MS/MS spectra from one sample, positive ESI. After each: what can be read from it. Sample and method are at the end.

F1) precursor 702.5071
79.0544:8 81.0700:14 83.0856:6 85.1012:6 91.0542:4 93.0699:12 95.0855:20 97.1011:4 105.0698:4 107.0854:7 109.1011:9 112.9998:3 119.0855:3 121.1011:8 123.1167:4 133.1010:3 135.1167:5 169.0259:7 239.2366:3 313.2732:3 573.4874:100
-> Composition C38H73NO8P+; not identified further. Estimated probability 0.99. tR 6.1 min.
Peaks:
573.4874 = C37H65O4+
169.0259 = C4H10O5P+
135.1167 = C10H15+
121.1011 = C9H13+
109.1011 = C8H13+
107.0854 = C8H11+
95.0855 = C7H11+
93.0699 = C7H9+
85.1012 = C6H13+
83.0856 = C6H11+
81.0700 = C6H9+
79.0544 = C6H7+

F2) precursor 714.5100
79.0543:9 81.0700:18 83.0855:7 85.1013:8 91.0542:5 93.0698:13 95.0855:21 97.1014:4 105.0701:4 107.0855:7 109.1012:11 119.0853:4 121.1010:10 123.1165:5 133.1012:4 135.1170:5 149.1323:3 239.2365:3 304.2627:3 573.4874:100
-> Lipid: PE 34:3 (C39H72NO8P, [M+H]+). tR 6.1 min.
Peaks:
573.4874 = C37H65O4+
135.1170 = C10H15+
123.1165 = C9H15+
121.1010 = C9H13+
119.0853 = C9H11+
109.1012 = C8H13+
107.0855 = C8H11+
95.0855 = C7H11+
93.0698 = C7H9+
91.0542 = C7H7+
85.1013 = C6H13+
83.0855 = C6H11+
81.0700 = C6H9+
79.0543 = C6H7+

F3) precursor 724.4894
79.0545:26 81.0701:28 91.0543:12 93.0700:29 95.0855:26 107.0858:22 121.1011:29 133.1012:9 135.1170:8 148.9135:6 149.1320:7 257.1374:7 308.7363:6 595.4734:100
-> Composition C38H72NNaO8P+; not identified further. This ion alone may not settle the call. Estimated probability 0.96. tR 6.1 min.
Peaks:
595.4734 = C35H66NO4P+•
257.1374 = C13H21O5+
149.1320 = C11H17+
135.1170 = C10H15+
133.1012 = C10H13+
121.1011 = C9H13+
107.0858 = C8H11+
95.0855 = C7H11+
93.0700 = C7H9+
91.0543 = C7H7+
81.0701 = C6H9+
79.0545 = C6H7+

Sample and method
Species: Cucumis melo
Mass spectrometer: Q Exactive
Study design: Melon seeds were treated with Bacillus subtilis NCIB 3610 wild type or mutants in extracellular matrix components, and metabolites of 5-day radicles were profiled. The study asks how matrix components change the metabolism of the plant root, compared with untreated seeds.
Material: radicle section (root)
Extract: methanol
Treatment: Bacillus subtilis tasA mutant
Time: 5 days after seed treatment
Root section: inicio
Project: Roots metabolome analysis bacteria
